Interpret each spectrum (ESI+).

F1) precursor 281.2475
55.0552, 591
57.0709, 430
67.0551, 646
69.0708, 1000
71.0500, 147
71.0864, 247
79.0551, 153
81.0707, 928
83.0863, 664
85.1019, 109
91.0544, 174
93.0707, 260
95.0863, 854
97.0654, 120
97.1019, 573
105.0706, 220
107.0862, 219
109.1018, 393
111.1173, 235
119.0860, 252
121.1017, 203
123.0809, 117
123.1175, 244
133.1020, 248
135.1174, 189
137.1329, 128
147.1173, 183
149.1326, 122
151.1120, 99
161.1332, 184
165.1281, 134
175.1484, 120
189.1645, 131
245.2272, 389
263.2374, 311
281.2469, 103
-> Composition C18H33O2+; not identified further. Likely class: Fatty Acyls. Eluted at 11 s.
Fragment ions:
55.0552 = C4H7+
57.0709 = C4H9+
67.0551 = C5H7+
69.0708 = C5H9+
71.0500 = C4H7O+
71.0864 = C5H11+
79.0551 = C6H7+
81.0707 = C6H9+
83.0863 = C6H11+
85.1019 = C6H13+
91.0544 = C7H7+
93.0707 = C7H9+
95.0863 = C7H11+
97.0654 = C6H9O+
97.1019 = C7H13+
105.0706 = C8H9+
107.0862 = C8H11+
109.1018 = C8H13+
111.1173 = C8H15+
119.0860 = C9H11+
121.1017 = C9H13+
123.0809 = C8H11O+
123.1175 = C9H15+
133.1020 = C10H13+
135.1174 = C10H15+
137.1329 = C10H17+
147.1173 = C11H15+
149.1326 = C11H17+
151.1120 = C10H15O+
165.1281 = C11H17O+
245.2272 = C18H29+ (2 H2O lost)
263.2374 = C18H31O+ (H2O lost)
281.2469 = C18H33O2+ (precursor)

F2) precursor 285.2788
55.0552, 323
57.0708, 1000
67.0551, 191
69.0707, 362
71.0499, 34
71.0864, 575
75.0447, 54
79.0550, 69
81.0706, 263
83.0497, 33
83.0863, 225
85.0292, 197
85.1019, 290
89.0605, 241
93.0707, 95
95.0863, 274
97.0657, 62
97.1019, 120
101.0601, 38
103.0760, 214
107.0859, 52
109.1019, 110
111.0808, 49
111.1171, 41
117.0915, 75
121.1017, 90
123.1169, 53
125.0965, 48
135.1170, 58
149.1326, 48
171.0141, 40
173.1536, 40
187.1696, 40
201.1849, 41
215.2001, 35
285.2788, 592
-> Tentative: Methyl heptadecanoate (C18H36O2, [M+H]+), C(CCCC)CCCCCCCCCCCC(=O)OC, or a close isomer. Branching and double-bond position are not determined by this spectrum. Compound class: Lipids and lipid-like molecules / Fatty Acyls. Eluted at 12 s.
Fragment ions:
57.0708 = C4H9+
67.0551 = C5H7+
69.0707 = C5H9+
71.0864 = C5H11+
81.0706 = C6H9+
83.0863 = C6H11+
95.0863 = C7H11+
103.0760 = C5H11O2+
285.2788 = C18H37O2+ (precursor)

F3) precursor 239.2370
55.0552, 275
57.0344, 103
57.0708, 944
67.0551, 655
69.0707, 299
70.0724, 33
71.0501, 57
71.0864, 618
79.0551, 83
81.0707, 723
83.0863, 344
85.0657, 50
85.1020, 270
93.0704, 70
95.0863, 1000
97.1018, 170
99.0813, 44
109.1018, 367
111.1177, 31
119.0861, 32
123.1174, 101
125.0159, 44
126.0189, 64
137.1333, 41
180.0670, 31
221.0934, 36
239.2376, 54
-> Composition C16H31O+; not identified further. Likely class: Fatty Acyls. Eluted at 12 s.
Fragment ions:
55.0552 = C4H7+
57.0344 = C3H5O+
57.0708 = C4H9+
67.0551 = C5H7+
69.0707 = C5H9+
71.0501 = C4H7O+
71.0864 = C5H11+
79.0551 = C6H7+
81.0707 = C6H9+
83.0863 = C6H11+
85.0657 = C5H9O+
85.1020 = C6H13+
93.0704 = C7H9+
95.0863 = C7H11+
97.1018 = C7H13+
99.0813 = C6H11O+
109.1018 = C8H13+
123.1174 = C9H15+
137.1333 = C10H17+
239.2376 = C16H31O+ (precursor)

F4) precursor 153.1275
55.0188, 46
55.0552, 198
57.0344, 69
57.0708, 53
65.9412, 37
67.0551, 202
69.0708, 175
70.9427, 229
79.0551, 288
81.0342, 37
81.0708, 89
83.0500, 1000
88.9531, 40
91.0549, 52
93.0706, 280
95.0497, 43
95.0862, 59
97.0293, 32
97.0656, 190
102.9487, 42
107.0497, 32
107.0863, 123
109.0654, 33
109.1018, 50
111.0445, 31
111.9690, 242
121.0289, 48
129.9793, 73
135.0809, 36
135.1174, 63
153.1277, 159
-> Composition C10H17O+; not identified further. Eluted at 13 s.
Fragment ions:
55.0188 = C3H3O+ (C7H14 lost)
55.0552 = C4H7+ (C6H10O lost)
57.0344 = C3H5O+ (C7H12 lost)
57.0708 = C4H9+ (C6H8O lost)
67.0551 = C5H7+ (C5H10O lost)
69.0708 = C5H9+ (C5H8O lost)
79.0551 = C6H7+ (C4H10O lost)
81.0708 = C6H9+ (C4H8O lost)
83.0500 = C5H7O+ (C5H10 lost)
91.0549 = C7H7+ (C3H10O lost)
93.0706 = C7H9+ (C3H8O lost)
95.0497 = C6H7O+ (C4H10 lost)
95.0862 = C7H11+ (C3H6O lost)
97.0656 = C6H9O+ (C4H8 lost)
107.0863 = C8H11+ (C2H6O lost)
109.1018 = C8H13+ (C2H4O lost)
135.1174 = C10H15+ (H2O lost)
153.1277 = C10H17O+ (precursor)

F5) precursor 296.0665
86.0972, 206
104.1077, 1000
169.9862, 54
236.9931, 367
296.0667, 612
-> C8H20NO6P, seen as [M+K]+; assigned to Glycero-3-phosphocholine, C[N+](C)(C)CCOP(=O)([O-])OCC(O)CO. Likely class: Glycerophospholipids. Eluted at 15 s.
Chance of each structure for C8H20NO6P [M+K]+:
Glycero-3-phosphocholine, C[N+](C)(C)CCOP(=O)([O-])OCC(O)CO: 0.95
none of these: 0.05
Fragment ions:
86.0972 = C5H12N+
104.1077 = C5H14NO+ choline
236.9931 = C5H11KO6P+ (*CCOP(=O)([O-])OCC(O)CO)
296.0667 = C8H20KNO6P+ (precursor)

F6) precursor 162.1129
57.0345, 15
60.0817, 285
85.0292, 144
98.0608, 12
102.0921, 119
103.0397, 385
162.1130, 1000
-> Composition C7H16NO3+; not identified further. Eluted at 15 s.
Fragment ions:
60.0817 = C3H10N+
85.0292 = C4H5O2+ (C3H11NO lost)
102.0921 = C5H12NO+ (C2H4O2 lost)
103.0397 = C4H7O3+ (C3H9N lost)
162.1130 = C7H16NO3+ (precursor)

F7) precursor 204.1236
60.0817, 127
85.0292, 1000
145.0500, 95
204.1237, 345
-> Composition C9H18NO4+; not identified further. Likely class: Carboxylic acids and derivatives. Eluted at 16 s.
Fragment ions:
60.0817 = C3H10N+
85.0292 = C4H5O2+
145.0500 = C6H9O4+ (C3H9N lost)
204.1237 = C9H18NO4+ (precursor)

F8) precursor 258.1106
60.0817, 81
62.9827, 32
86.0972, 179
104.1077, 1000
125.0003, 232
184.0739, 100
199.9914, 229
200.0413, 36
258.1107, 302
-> Unknown. Eluted at 16 s.

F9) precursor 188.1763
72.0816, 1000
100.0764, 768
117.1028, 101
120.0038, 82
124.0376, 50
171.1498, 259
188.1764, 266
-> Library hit: N1-Acetylspermidine; C9H21N3O; [M+H]+; CC(=O)NCCCNCCCCN. Class: Organic acids and derivatives > Carboximidic acids and derivatives. Eluted at 17 s.
Fragment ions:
72.0816 = C4H10N+ (*CCCCN)
100.0764 = C5H10NO+ (*CCCNC(C)=O)
117.1028 = C5H13N2O+ (*NCCCNC(C)=O)
171.1498 = C9H19N2O+ (NH3 lost)
188.1764 = C9H22N3O+ (precursor)

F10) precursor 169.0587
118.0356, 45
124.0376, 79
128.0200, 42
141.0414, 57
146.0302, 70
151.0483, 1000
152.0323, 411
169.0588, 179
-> C5H10N2O3, seen as [M+Na]+; assigned to Glutamine, NC(=O)CCC(N)C(=O)O. Likely class: Carboxylic acids and derivatives. Eluted at 19 s.
Chance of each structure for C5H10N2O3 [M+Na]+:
Glutamine, NC(=O)CCC(N)C(=O)O: 0.92
none of these: 0.08
Fragment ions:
124.0376 = C4H7NNaO2+ (CH3NO lost)
151.0483 = C5H8N2NaO2+ (H2O lost)
152.0323 = C5H7NNaO3+ (NH3 lost)
169.0588 = C5H10N2NaO3+ (precursor)

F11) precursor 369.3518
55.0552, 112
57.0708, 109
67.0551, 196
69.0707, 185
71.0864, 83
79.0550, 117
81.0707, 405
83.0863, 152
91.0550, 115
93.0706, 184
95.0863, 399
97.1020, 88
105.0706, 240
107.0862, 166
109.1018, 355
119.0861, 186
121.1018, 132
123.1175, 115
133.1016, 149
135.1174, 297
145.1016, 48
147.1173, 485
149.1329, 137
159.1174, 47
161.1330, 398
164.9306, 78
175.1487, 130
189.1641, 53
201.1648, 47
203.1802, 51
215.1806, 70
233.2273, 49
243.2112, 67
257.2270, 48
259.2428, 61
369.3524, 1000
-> Composition C27H45+; not identified further. Eluted at 22 s.
Fragment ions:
55.0552 = C4H7+
57.0708 = C4H9+
67.0551 = C5H7+
69.0707 = C5H9+
71.0864 = C5H11+
79.0550 = C6H7+
81.0707 = C6H9+
83.0863 = C6H11+
91.0550 = C7H7+
93.0706 = C7H9+
95.0863 = C7H11+
97.1020 = C7H13+
105.0706 = C8H9+
107.0862 = C8H11+
109.1018 = C8H13+
119.0861 = C9H11+
121.1018 = C9H13+
123.1175 = C9H15+
133.1016 = C10H13+
135.1174 = C10H15+
145.1016 = C11H13+
147.1173 = C11H15+
149.1329 = C11H17+
159.1174 = C12H15+
161.1330 = C12H17+
175.1487 = C13H19+
189.1641 = C14H21+
201.1648 = C15H21+
203.1802 = C15H23+
215.1806 = C16H23+
233.2273 = C17H29+
243.2112 = C18H27+
257.2270 = C19H29+
259.2428 = C19H31+
369.3524 = C27H45+ (precursor)

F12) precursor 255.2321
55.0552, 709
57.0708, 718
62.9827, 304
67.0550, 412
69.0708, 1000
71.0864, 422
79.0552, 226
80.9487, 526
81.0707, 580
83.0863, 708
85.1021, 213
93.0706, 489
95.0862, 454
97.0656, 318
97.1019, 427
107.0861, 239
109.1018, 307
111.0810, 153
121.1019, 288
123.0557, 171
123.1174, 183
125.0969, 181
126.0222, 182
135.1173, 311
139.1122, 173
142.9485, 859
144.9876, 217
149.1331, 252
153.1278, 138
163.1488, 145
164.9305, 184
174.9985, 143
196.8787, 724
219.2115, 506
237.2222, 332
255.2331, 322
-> Composition C16H31O2+; not identified further. Likely class: Fatty Acyls. Eluted at 22 s.
Fragment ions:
55.0552 = C4H7+
57.0708 = C4H9+
67.0550 = C5H7+
69.0708 = C5H9+
71.0864 = C5H11+
79.0552 = C6H7+
81.0707 = C6H9+
83.0863 = C6H11+
85.1021 = C6H13+
93.0706 = C7H9+
95.0862 = C7H11+
97.0656 = C6H9O+
97.1019 = C7H13+
107.0861 = C8H11+
109.1018 = C8H13+
111.0810 = C7H11O+
121.1019 = C9H13+
123.1174 = C9H15+
125.0969 = C8H13O+
135.1173 = C10H15+
139.1122 = C9H15O+
153.1278 = C10H17O+
219.2115 = C16H27+ (2 H2O lost)
237.2222 = C16H29O+ (H2O lost)
255.2331 = C16H31O2+ (precursor)

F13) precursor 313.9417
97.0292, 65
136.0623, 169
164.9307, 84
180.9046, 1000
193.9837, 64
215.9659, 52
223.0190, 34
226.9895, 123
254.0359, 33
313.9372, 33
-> Unassigned. Eluted at 23 s.

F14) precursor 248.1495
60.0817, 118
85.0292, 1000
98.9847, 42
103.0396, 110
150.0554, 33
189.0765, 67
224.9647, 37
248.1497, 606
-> Lipid CAR 4:0;O (C11H21NO5, [M+H]+), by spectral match. Eluted at 23 s.
Fragment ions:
60.0817 = C3H10N+
85.0292 = C4H5O2+
103.0396 = C4H7O3+
189.0765 = C8H13O5+ (C3H9N lost)
248.1497 = C11H22NO5+ (precursor)

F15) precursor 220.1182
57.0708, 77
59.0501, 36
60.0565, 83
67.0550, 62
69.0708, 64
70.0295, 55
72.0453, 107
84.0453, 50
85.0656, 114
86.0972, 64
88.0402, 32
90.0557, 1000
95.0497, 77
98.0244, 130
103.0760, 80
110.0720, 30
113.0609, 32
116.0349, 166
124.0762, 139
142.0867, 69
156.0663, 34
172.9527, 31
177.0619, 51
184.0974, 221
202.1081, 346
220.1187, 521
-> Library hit: pantothenic acid; C9H17NO5; [M+H]+; CC(C)(CO)C(O)C(=O)NCCC(=O)O. (Organic oxygen compounds / Organooxygen compounds). Eluted at 24 s.
Fragment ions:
57.0708 = C4H9+
59.0501 = C3H7O+
67.0550 = C5H7+
69.0708 = C5H9+
70.0295 = C3H4NO+
72.0453 = C3H6NO+
85.0656 = C5H9O+
86.0972 = C5H12N+
90.0557 = C3H8NO2+
95.0497 = C6H7O+
98.0244 = C4H4NO2+
103.0760 = C5H11O2+ (*C(O)C(C)(C)CO)
113.0609 = C6H9O2+
116.0349 = C4H6NO3+ (*C(=O)NCCC(=O)O)
124.0762 = C7H10NO+ (C2H8O4 lost)
142.0867 = C7H12NO2+ (C2H6O3 lost)
184.0974 = C9H14NO3+ (2 H2O lost)
202.1081 = C9H16NO4+ (H2O lost)
220.1187 = C9H18NO5+ (precursor)

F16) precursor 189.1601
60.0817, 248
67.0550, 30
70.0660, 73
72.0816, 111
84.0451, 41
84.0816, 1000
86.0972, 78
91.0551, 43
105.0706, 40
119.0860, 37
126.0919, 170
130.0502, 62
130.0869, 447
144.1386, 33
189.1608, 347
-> Composition C9H21N2O2+; not identified further. Likely class: Carboxylic acids and derivatives. Eluted at 24 s.
Fragment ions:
60.0817 = C3H10N+
70.0660 = C4H8N+
72.0816 = C4H10N+
84.0451 = C4H6NO+
84.0816 = C5H10N+
86.0972 = C5H12N+
91.0551 = C7H7+ (C2H14N2O2 lost)
126.0919 = C7H12NO+ (C2H9NO lost)
130.0869 = C6H12NO2+ (C3H9N lost)
189.1608 = C9H21N2O2+ (precursor)

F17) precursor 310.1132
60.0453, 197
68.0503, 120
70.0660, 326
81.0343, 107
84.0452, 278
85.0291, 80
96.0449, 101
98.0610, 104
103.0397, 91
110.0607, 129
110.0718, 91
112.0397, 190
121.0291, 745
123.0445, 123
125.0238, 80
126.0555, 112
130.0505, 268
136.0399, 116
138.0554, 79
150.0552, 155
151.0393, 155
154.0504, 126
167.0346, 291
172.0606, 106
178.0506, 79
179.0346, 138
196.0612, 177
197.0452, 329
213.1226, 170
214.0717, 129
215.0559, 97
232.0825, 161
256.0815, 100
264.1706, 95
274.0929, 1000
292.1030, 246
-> N-acetylneuraminate, C11H19NO9, [M+H]+, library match (level 2). SMILES CC(O)=NC1C(O)CC(O)(C(=O)O)OC1C(O)C(O)CO Alternative with the same formula: Aceneuramic acid (CC(=O)NC(C(O)CC(=O)C(=O)O)C(O)C(O)C(O)CO). Belongs to Organic oxygen compounds / Organooxygen compounds. Eluted at 24 s.
Fragment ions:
60.0453 = C2H6NO+
68.0503 = C4H6N+
81.0343 = C5H5O+
84.0452 = C4H6NO+
85.0291 = C4H5O2+
96.0449 = C5H6NO+
103.0397 = C4H7O3+
110.0607 = C6H8NO+
112.0397 = C5H6NO2+
121.0291 = C7H5O2+
123.0445 = C7H7O2+
126.0555 = C6H8NO2+
130.0505 = C5H8NO3+
136.0399 = C7H6NO2+
138.0554 = C7H8NO2+
150.0552 = C8H8NO2+
151.0393 = C8H7O3+
154.0504 = C7H8NO3+
167.0346 = C8H7O4+
172.0606 = C7H10NO4+
178.0506 = C9H8NO3+
179.0346 = C9H7O4+
196.0612 = C9H10NO4+
197.0452 = C9H9O5+
214.0717 = C9H12NO5+ (C2H8O4 lost)
215.0559 = C9H11O6+ (C2H9NO3 lost)
232.0825 = C9H14NO6+ (C2H6O3 lost)
274.0929 = C11H16NO7+ (2 H2O lost)

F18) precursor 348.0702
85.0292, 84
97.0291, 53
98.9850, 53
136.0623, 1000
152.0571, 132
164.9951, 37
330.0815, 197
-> [M+H]+ of C10H14N5O7P. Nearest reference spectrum 3'-AMP, Nc1ncnc2c1ncn2C1OC(CO)C(OP(=O)(O)O)C1O; the fit is partial, so an isomer is as likely. The isomer adenosine 5'-monophosphate (Nc1ncnc2c1ncn2C1OC(COP(=O)(O)O)C(O)C1O) fits about as well. Eluted at 25 s.
Fragment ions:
85.0292 = C4H5O2+
97.0291 = C5H5O2+
98.9850 = H4O4P+

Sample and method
Organism or sample type: Mus musculus
Instrument: Q Exactive Plus
Study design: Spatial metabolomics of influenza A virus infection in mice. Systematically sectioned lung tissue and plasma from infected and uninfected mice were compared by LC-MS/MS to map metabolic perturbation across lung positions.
Sample metadata: extract: methanol-water then dichloromethane-methanol; latitude and longitude as deposited: 35.19 N, 97.44 W; health: influenza; method: C8 reverse phase, positive polarity, ddMS2, Q Exactive Plus; material: lung tissue; treatment: influenza A virus infection
Project: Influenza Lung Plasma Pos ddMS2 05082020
